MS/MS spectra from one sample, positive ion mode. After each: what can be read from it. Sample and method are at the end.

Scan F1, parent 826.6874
197.081=12 C10H13O4+; 311.239=2 C22H31O+; 481.427=23 C30H57O4+; 505.427=2 C32H57O4+
553.423=3 C36H57O4+; 567.437=2; 573.491=2 C37H65O4+; 575.502=2 C37H67O4+
603.535=2 C39H71O4+; 609.485=2 C40H65O4+; 623.500=3; 808.755=3
809.650=13; 826.684=100 C52H92NO6+ (precursor)
ID: The ion is best explained as C52H92NO6+. Observed at 572 s.

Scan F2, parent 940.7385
311.255=3; 577.517=6 C37H69O4+; 595.470=13 C39H63O4+; 601.517=4 C39H69O4+
603.530=5; 621.484=10; 623.504=3 C41H67O4+; 625.512=4
627.535=3 C41H71O4+; 641.509=4; 669.487=3 C45H65O4+; 905.747=5
923.750=12; 940.743=100 C61H98NO6+ (precursor)
ID: Level 3: TG 58:12 | C61H94O6 | [M+NH4]+. Only the total of carbons and double bonds is known. Observed at 573 s.

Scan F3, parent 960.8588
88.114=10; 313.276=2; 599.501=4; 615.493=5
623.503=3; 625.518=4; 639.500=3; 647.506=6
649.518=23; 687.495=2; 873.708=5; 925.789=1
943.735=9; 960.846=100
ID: Unknown. Observed at 573 s.

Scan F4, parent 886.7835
88.114=9; 339.290=5 C21H39O3+; 573.487=17 C37H65O4+; 575.503=100 C37H67O4+
577.518=12 C37H69O4+; 587.465=9 C37H63O5+; 589.485=5 C37H65O5+; 599.504=9 C39H67O4+
601.519=73 C39H69O4+; 603.534=10 C39H71O4+; 627.534=80 C41H71O4+; 629.550=5 C41H73O4+
851.712=5; 869.723=30
ID: [M+NH4]+ of TG 53:4, C56H100O6 (rule-based lipid annotation). Observed at 579 s.

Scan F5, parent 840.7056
495.440=24 C31H59O4+; 519.441=11 C33H59O4+; 541.424=12 C35H57O4+; 543.440=11 C35H59O4+
567.441=13 C37H59O4+; 569.457=10 C37H61O4+; 573.487=25 C37H65O4+; 575.503=26 C37H67O4+
599.503=9 C39H67O4+; 601.518=30 C39H69O4+; 603.534=15 C39H71O4+; 623.503=7 C41H67O4+
823.679=22 C53H91O6+ (loss of NH3); 840.704=100 C53H94NO6+ (precursor)
ID: Lipid: TG 50:6 (C53H90O6, [M+NH4]+). Observed at 578 s.

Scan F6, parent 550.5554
97.103=4; 247.242=10 C18H31+; 265.253=19 C18H33O+; 283.263=13 C18H35O2+
533.528=100 C36H69O2+ (loss of NH3); 550.554=72 C36H72NO2+ (precursor)
ID: The ion is C36H72NO2+. Estimated probability 1.00. Observed at 577 s.

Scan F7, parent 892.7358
337.274=5 C21H37O3+; 571.472=7 C37H63O4+; 573.488=14 C37H65O4+; 575.501=8 C37H67O4+
576.507=7; 577.517=44 C37H69O4+; 593.512=20 C37H69O5+; 595.472=25 C39H63O4+
597.487=29 C39H65O4+; 599.502=20 C39H67O4+; 619.528=48 C39H71O5+; 621.488=6 C41H65O4+
875.714=28 C57H95O6+ (loss of NH3); 892.742=100 C57H98NO6+ (precursor)
ID: Lipid: TG 54:8 (C57H94O6, [M+NH4]+). Sum composition; the individual chains are not resolved. Observed at 579 s.

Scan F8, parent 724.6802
339.289=27 C21H39O3+; 425.397=37 C27H53O3+; 689.644=100 C45H85O4+ (loss of H2O + NH3); 707.648=8
724.678=41 C45H90NO5+ (precursor)
ID: Likely formula C45H86O5 ([M+NH4]+, ion C45H90NO5+). Estimated probability 1.00. Observed at 578 s.

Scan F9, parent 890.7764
571.472=4; 575.504=24; 577.518=26 C37H69O4+; 591.497=100 C37H67O5+
593.513=10 C37H69O5+; 603.535=48 C39H71O4+; 617.513=50 C39H69O5+; 619.528=19
873.751=21; 890.771=90
ID: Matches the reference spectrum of TG 52:3;O: C55H100O7, ion [M+NH4]+. Only the total of carbons and double bonds is known. Observed at 569 s.

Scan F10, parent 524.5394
57.073=4; 69.074=5; 83.089=4; 97.103=11
111.117=8 C8H15+; 125.133=7 C9H17+; 139.148=4 C10H19+; 181.193=5
239.236=6 C16H31O+; 251.273=11 C18H35+; 257.248=70 C16H33O2+; 265.251=4
507.514=96 C34H67O2+ (loss of NH3); 524.538=100 C34H70NO2+ (precursor)
ID: The ion is C34H70NO2+. Estimated probability 1.00. Observed at 577 s.

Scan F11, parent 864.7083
313.273=6 C19H37O3+; 519.441=21 C33H59O4+; 547.473=6 C35H63O4+; 549.487=17 C35H65O4+
551.503=15 C35H67O4+; 565.477=3; 573.488=4 C37H65O4+; 575.505=7 C37H67O4+
577.519=44 C37H69O4+; 591.443=4 C39H59O4+; 591.497=10 C37H67O5+; 623.503=19 C41H67O4+
847.690=9; 864.719=100 C55H94NO6+ (precursor)
ID: [M+NH4]+ of TG 52:8, C55H90O6 (rule-based lipid annotation). Observed at 578 s.

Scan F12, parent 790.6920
491.410=60 C31H55O4+; 493.424=81 C31H57O4+; 517.425=27 C33H57O4+; 519.440=81 C33H59O4+
521.458=10 C33H61O4+; 545.457=22 C35H61O4+; 547.473=40 C35H63O4+; 549.488=6 C35H65O4+
573.487=56 C37H65O4+; 575.503=63 C37H67O4+; 601.519=53 C39H69O4+ (loss of C10H23NO2); 603.534=8 C39H71O4+ (loss of C10H21NO2)
773.664=18 C49H89O6+ (loss of NH3); 790.688=100 C49H92NO6+ (precursor)
ID: Level 3: TG 46:3 | C49H88O6 | [M+NH4]+. Only the total of carbons and double bonds is known. Observed at 575 s.

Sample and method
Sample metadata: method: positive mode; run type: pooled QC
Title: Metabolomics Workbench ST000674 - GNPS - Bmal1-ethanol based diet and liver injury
Tags: Metabolomics Workbench, ST000674, MS analysis
